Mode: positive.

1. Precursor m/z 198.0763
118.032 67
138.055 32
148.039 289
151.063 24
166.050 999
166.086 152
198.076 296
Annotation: Ion C9H12NO4+, likely [M+H]+ of C9H11NO4; structure open. Observed at 1.9 min.
Peak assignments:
- 148.039 C8H6NO2+ (loss of CH6O2)
- 166.050 C8H8NO3+ (loss of CH4O)
- 198.076 C9H12NO4+ precursor

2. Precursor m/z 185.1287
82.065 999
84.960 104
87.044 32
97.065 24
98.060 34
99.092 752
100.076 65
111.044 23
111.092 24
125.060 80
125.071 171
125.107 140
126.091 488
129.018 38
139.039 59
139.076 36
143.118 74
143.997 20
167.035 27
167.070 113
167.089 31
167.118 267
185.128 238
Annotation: Ion formula C9H17N2O2+; adduct and structure open. Observed at 2.0 min.
Peak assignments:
- 82.065 C5H8N+ (loss of C4H9NO2)
- 99.092 C5H11N2+ (loss of C4H6O2)
- 100.076 C5H10NO+ (loss of C4H7NO)
- 125.060 C7H9O2+ (loss of C2H8N2)
- 125.071 C6H9N2O+ (loss of C3H8O)
- 125.107 C7H13N2+ (loss of C2H4O2)
- 126.091 C7H12NO+ (loss of C2H5NO)
- 143.118 C7H15N2O+ (loss of C2H2O)
- 167.118 C9H15N2O+ (loss of H2O)
- 185.128 C9H17N2O2+ precursor

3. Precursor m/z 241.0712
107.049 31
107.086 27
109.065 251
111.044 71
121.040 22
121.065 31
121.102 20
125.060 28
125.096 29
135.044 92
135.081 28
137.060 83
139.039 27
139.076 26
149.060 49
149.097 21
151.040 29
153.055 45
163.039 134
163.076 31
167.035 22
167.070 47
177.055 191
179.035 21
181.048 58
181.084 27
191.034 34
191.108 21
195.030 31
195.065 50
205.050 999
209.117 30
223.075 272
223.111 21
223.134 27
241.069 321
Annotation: Ion C11H13O6+, likely [M+H]+ of C11H12O6; structure open. Observed at 1.1 min.
Peak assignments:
- 109.065 C7H9O+ (loss of C4H4O5)
- 111.044 C6H7O2+ (loss of C5H6O4)
- 135.044 C8H7O2+ (loss of C3H6O4)
- 137.060 C8H9O2+ (loss of C3H4O4)
- 149.060 C9H9O2+ (loss of C2H4O4)
- 153.055 C8H9O3+ (loss of C3H4O3)
- 163.039 C9H7O3+ (loss of C2H6O3)
- 167.070 C9H11O3+ (loss of C2H2O3)
- 177.055 C10H9O3+ (loss of CH2O2 + H2O)
- 195.065 C10H11O4+ (loss of CH2O2)
- 205.050 C11H9O4+ (loss of 2 H2O)
- 241.069 C11H13O6+ precursor

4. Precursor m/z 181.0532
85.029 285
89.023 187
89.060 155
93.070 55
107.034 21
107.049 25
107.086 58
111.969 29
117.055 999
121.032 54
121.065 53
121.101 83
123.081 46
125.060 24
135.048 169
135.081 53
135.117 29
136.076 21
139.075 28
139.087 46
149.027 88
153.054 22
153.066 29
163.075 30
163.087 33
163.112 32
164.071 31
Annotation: Ion C6H13O4S+, likely [M+H]+ of C6H12O4S; structure open. Observed at 1.0 min.
Peak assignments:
- 85.029 C4H5O2+ (loss of C2H8O2S)
- 89.023 C3H5O3+ (loss of C3H8OS)
- 89.060 C4H9O2+ (loss of C2H4O2S)
- 117.055 C5H9O3+ (loss of CH4OS)
- 121.032 C4H9O2S+ (loss of C2H4O2)
- 135.048 C5H11O2S+ (loss of CH2O2)
- 149.027 C5H9O3S+ (loss of CH4O)

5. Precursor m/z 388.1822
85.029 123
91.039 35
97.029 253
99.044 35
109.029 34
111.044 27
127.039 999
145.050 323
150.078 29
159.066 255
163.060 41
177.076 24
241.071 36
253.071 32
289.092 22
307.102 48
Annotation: Ion C14H30NO11+, likely [M+NH4]+ of C14H26O11; structure open. Class: Organooxygen compounds. Observed at 0.9 min.
Peak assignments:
- 85.029 C4H5O2+
- 97.029 C5H5O2+
- 127.039 C6H7O3+
- 145.050 C6H9O4+
- 159.066 C7H11O4+
- 163.060 C6H11O5+
- 307.102 C12H19O9+ (loss of C2H11NO2)

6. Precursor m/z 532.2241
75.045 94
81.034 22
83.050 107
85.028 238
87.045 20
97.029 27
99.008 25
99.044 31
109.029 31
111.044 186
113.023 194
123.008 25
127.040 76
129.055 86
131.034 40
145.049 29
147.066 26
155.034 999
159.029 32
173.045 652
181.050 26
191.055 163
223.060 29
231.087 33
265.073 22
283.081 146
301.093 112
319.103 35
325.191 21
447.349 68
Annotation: Ion C20H38NO15+, likely [M+NH4]+ of C20H34O15; structure open. Class: Organooxygen compounds. Observed at 2.0 min.
Peak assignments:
- 75.045 C3H7O2+
- 83.050 C5H7O+
- 85.028 C4H5O2+
- 111.044 C6H7O2+
- 113.023 C5H5O3+
- 127.040 C6H7O3+
- 129.055 C6H9O3+
- 131.034 C5H7O4+
- 155.034 C7H7O4+
- 173.045 C7H9O5+
- 191.055 C7H11O6+
- 283.081 C13H15O7+

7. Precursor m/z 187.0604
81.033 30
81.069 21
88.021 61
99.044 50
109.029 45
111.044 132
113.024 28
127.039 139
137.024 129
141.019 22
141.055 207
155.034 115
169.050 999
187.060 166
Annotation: Ion C8H11O5+, likely [M+H]+ of C8H10O5; structure open. Observed at 1.8 min.
Peak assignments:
- 99.044 C5H7O2+ (loss of C3H4O3)
- 109.029 C6H5O2+ (loss of C2H6O3)
- 111.044 C6H7O2+ (loss of C2H4O3)
- 127.039 C6H7O3+ (loss of C2H4O2)
- 137.024 C7H5O3+ (loss of CH6O2)
- 141.055 C7H9O3+ (loss of CH2O2)
- 155.034 C7H7O4+ (loss of CH4O)
- 169.050 C8H9O4+ (loss of H2O)
- 187.060 C8H11O5+ precursor

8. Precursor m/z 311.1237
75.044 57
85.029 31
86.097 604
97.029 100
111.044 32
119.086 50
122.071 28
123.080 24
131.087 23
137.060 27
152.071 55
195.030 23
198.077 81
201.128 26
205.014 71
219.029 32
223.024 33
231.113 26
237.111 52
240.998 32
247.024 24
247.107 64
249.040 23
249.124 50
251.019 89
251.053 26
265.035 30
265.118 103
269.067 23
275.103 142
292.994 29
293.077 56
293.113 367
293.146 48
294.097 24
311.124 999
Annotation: Ion formula probably C14H19N2O6+. Observed at 1.2 min.
Peak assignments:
- 75.044 C3H7O2+
- 85.029 C4H5O2+
- 86.097 C5H12N+
- 97.029 C5H5O2+
- 111.044 C6H7O2+
- 119.086 C9H11+ (loss of C5H8N2O6)
- 123.080 C8H11O+ (loss of C6H8N2O5)
- 137.060 C8H9O2+ (loss of C6H10N2O4)
- 152.071 C8H10NO2+ (loss of C6H9NO4)
- 198.077 C9H12NO4+ (loss of C5H7NO2)
- 219.029 C11H7O5+ (loss of C3H12N2O)
- 223.024 C10H7O6+ (loss of C4H12N2)
- 231.113 C13H15N2O2+ (loss of CH4O4)
- 247.107 C13H15N2O3+ (loss of CH2O2 + H2O)
- 249.124 C13H17N2O3+ (loss of CH2O3)
- 265.118 C13H17N2O4+ (loss of CH2O2)
- 275.103 C14H15N2O4+ (loss of 2 H2O)
- 293.113 C14H17N2O5+ (loss of H2O)
- 311.124 C14H19N2O6+ precursor

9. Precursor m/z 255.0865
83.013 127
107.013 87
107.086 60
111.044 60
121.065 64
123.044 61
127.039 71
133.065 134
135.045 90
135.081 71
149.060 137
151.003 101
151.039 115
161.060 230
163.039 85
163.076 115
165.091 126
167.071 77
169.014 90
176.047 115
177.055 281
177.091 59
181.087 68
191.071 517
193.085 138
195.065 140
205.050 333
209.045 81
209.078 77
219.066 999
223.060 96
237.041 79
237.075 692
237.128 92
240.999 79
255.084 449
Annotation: Ion C12H15O6+, likely [M+H]+ of C12H14O6; structure open. Observed at 1.2 min.
Peak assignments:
- 83.013 C4H3O2+ (loss of C8H12O4)
- 107.086 C8H11+ (loss of C4H4O6)
- 111.044 C6H7O2+ (loss of C6H8O4)
- 121.065 C8H9O+ (loss of C4H6O5)
- 123.044 C7H7O2+ (loss of C5H8O4)
- 127.039 C6H7O3+ (loss of C6H8O3)
- 133.065 C9H9O+ (loss of C3H6O5)
- 135.045 C8H7O2+ (loss of C4H8O4)
- 135.081 C9H11O+ (loss of C3H4O5)
- 149.060 C9H9O2+ (loss of C3H6O4)
- 151.039 C8H7O3+ (loss of C4H8O3)
- 161.060 C10H9O2+ (loss of C2H6O4)
- 163.039 C9H7O3+ (loss of C3H8O3)
- 163.076 C10H11O2+ (loss of C2H4O4)
- 165.091 C10H13O2+ (loss of C2H2O4)
- 167.071 C9H11O3+ (loss of C3H4O3)
- 169.014 C7H5O5+ (loss of C5H10O)
- 176.047 C10H8O3+•
- 177.055 C10H9O3+ (loss of C2H6O3)
- 177.091 C11H13O2+ (loss of CH2O4)
- 181.087 C10H13O3+ (loss of C2H2O3)
- 191.071 C11H11O3+ (loss of CH2O2 + H2O)
- 193.085 C11H13O3+ (loss of CH2O3)
- 195.065 C10H11O4+ (loss of C2H4O2)
- 205.050 C11H9O4+ (loss of CH6O2)
- 209.045 C10H9O5+ (loss of C2H6O)
- 219.066 C12H11O4+ (loss of 2 H2O)
- 223.060 C11H11O5+ (loss of CH4O)
- 237.075 C12H13O5+ (loss of H2O)
- 255.084 C12H15O6+ precursor

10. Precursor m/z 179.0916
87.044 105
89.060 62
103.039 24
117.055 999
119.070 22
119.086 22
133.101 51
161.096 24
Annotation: Ion C7H15O5+, likely [M+H]+ of C7H14O5; structure open. Observed at 2.1 min.
Ranked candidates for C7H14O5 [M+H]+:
- 2-(2-hydroxyethoxy)ethyl 2-methoxyacetate, COCC(=O)OCCOCCO (15%)
- not listed (85%)
Peak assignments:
- 87.044 C4H7O2+ (loss of C3H8O3)
- 89.060 C4H9O2+ (loss of C3H6O3)
- 117.055 C5H9O3+ (loss of C2H6O2)

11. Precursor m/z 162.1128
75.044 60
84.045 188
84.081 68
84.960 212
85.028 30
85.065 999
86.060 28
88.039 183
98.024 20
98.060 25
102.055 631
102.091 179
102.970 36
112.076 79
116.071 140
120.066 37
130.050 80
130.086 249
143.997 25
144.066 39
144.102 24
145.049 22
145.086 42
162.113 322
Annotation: Ion formula C7H16NO3+; adduct and structure open. Observed at 0.9 min.
Peak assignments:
- 75.044 C3H7O2+ (loss of C4H9NO)
- 84.045 C4H6NO+ (loss of C3H10O2)
- 84.081 C5H10N+ (loss of C2H6O3)
- 85.065 C5H9O+ (loss of C2H7NO2)
- 88.039 C3H6NO2+ (loss of C4H10O)
- 102.055 C4H8NO2+ (loss of C3H8O)
- 102.091 C5H12NO+ (loss of C2H4O2)
- 112.076 C6H10NO+ (loss of CH6O2)
- 116.071 C5H10NO2+ (loss of C2H6O)
- 130.086 C6H12NO2+ (loss of CH4O)
- 162.113 C7H16NO3+ precursor

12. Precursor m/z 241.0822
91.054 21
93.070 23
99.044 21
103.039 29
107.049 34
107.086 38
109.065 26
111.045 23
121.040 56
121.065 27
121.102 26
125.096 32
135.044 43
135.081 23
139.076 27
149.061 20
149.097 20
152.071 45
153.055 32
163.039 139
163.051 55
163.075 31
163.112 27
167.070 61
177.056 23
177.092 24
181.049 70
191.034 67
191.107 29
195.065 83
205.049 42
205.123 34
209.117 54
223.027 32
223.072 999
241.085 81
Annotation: Ion formula C10H13N2O5+; adduct and structure open. Observed at 1.2 min.
Peak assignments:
- 121.040 C6H5N2O+ (loss of C4H8O4)
- 135.044 C8H7O2+ (loss of C2H6N2O3)
- 152.071 C8H10NO2+ (loss of C2H3NO3)
- 163.039 C9H7O3+ (loss of CH6N2O2)
- 163.051 C8H7N2O2+ (loss of C2H6O3)
- 167.070 C9H11O3+ (loss of CH2N2O2)
- 223.072 C10H11N2O4+ (loss of H2O)

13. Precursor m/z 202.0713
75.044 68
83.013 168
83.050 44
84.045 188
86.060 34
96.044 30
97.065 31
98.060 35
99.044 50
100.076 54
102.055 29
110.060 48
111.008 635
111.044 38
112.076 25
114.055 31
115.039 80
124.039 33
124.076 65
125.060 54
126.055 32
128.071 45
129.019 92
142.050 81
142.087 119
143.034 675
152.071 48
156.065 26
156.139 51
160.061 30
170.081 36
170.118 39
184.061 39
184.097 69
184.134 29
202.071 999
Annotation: Ion formula C8H12NO5+; adduct and structure open. Observed at 1.5 min.
Peak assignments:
- 75.044 C3H7O2+ (loss of C5H5NO3)
- 83.013 C4H3O2+ (loss of C4H9NO3)
- 83.050 C5H7O+ (loss of C3H5NO4)
- 84.045 C4H6NO+ (loss of C4H6O4)
- 86.060 C4H8NO+ (loss of C4H4O4)
- 96.044 C5H6NO+ (loss of C3H6O4)
- 97.065 C6H9O+ (loss of C2H3NO4)
- 98.060 C5H8NO+ (loss of C3H4O4)
- 99.044 C5H7O2+ (loss of C3H5NO3)
- 100.076 C5H10NO+ (loss of C3H2O4)
- 102.055 C4H8NO2+ (loss of C4H4O3)
- 110.060 C6H8NO+ (loss of C2H4O4)
- 111.008 C5H3O3+ (loss of C3H9NO2)
- 111.044 C6H7O2+ (loss of C2H5NO3)
- 114.055 C5H8NO2+ (loss of C3H4O3)
- 115.039 C5H7O3+ (loss of C3H5NO2)
- 124.039 C6H6NO2+ (loss of C2H6O3)
- 124.076 C7H10NO+ (loss of CH2O4)
- 125.060 C7H9O2+ (loss of CH3NO3)
- 126.055 C6H8NO2+ (loss of C2H4O3)
- 128.071 C6H10NO2+ (loss of C2H2O3)
- 129.019 C5H5O4+ (loss of C3H7NO)
- 142.050 C6H8NO3+ (loss of C2H4O2)
- 143.034 C6H7O4+ (loss of C2H5NO)
- 160.061 C6H10NO4+ (loss of C2H2O)
- 184.061 C8H10NO4+ (loss of H2O)
- 202.071 C8H12NO5+ precursor

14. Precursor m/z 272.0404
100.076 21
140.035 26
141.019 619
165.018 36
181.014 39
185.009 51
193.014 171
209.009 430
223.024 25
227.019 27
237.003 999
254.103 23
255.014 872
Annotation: Ion formula C10H10NO8+; adduct and structure open. Observed at 1.5 min.
Peak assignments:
- 141.019 C6H5O4+ (loss of C4H5NO4)
- 185.009 C7H5O6+ (loss of C3H5NO2)
- 193.014 C9H5O5+ (loss of CH5NO3)
- 209.009 C9H5O6+ (loss of CH5NO2)
- 255.014 C10H7O8+ (loss of NH3)

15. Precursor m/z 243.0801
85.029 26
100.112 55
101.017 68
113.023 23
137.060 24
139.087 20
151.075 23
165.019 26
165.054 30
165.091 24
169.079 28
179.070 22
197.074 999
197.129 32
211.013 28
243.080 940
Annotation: Ion C10H15N2O3S+, likely [M+H]+ of C10H14N2O3S; structure open. Observed at 2.2 min.
Ranked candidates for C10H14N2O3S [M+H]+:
- alpha-Dehydrobiotin, O=C(O)C=CCCC1SCC2NC(=O)NC21 (13%)
- not listed (87%)
Peak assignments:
- 101.017 C3H5N2S+ (loss of C7H10O3)
- 197.074 C9H13N2OS+ (loss of CH2O2)
- 243.080 C10H15N2O3S+ precursor

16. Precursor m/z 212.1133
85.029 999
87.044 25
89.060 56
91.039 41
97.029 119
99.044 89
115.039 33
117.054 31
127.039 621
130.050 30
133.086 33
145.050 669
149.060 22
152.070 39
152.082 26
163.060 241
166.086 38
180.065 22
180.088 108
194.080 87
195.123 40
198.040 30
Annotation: Ion C7H18NO6+, likely [M+NH4]+ of C7H14O6; structure open. Class: Organooxygen compounds. Observed at 0.9 min.
Ranked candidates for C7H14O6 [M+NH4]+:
- Methyl beta-galactoside, COC1OC(CO)C(O)C(O)C1O (50%)
- 1-(5-hydroxy-4-methoxy-1,3-dioxan-2-yl)ethane-1,2-diol, COC1OC(C(O)CO)OCC1O (11%)
- not listed (39%)
Peak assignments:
- 85.029 C4H5O2+ (loss of C3H13NO4)
- 89.060 C4H9O2+ (loss of C3H9NO4)
- 91.039 C3H7O3+ (loss of C4H11NO3)
- 97.029 C5H5O2+ (loss of C2H13NO4)
- 99.044 C5H7O2+ (loss of C2H11NO4)
- 127.039 C6H7O3+ (loss of CH11NO3)
- 145.050 C6H9O4+ (loss of CH9NO2)
- 163.060 C6H11O5+ (loss of CH7NO)

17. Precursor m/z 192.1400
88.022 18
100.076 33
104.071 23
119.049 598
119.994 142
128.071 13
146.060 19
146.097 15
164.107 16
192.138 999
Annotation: Not annotated. Observed at 1.1 min.

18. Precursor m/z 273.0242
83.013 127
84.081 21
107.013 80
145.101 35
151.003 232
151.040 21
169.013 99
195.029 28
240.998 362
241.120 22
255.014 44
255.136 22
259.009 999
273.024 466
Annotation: Level 4: C10H9O9+. Observed at 1.1 min.
Peak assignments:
- 83.013 C4H3O2+ (loss of C6H6O7)
- 169.013 C7H5O5+ (loss of C3H4O4)
- 240.998 C9H5O8+ (loss of CH4O)
- 255.014 C10H7O8+ (loss of H2O)
- 259.009 C9H7O9+ (loss of CH2)
- 273.024 C10H9O9+ precursor

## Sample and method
Source given for the study: environmental samples
Instrument: Q Exactive
Run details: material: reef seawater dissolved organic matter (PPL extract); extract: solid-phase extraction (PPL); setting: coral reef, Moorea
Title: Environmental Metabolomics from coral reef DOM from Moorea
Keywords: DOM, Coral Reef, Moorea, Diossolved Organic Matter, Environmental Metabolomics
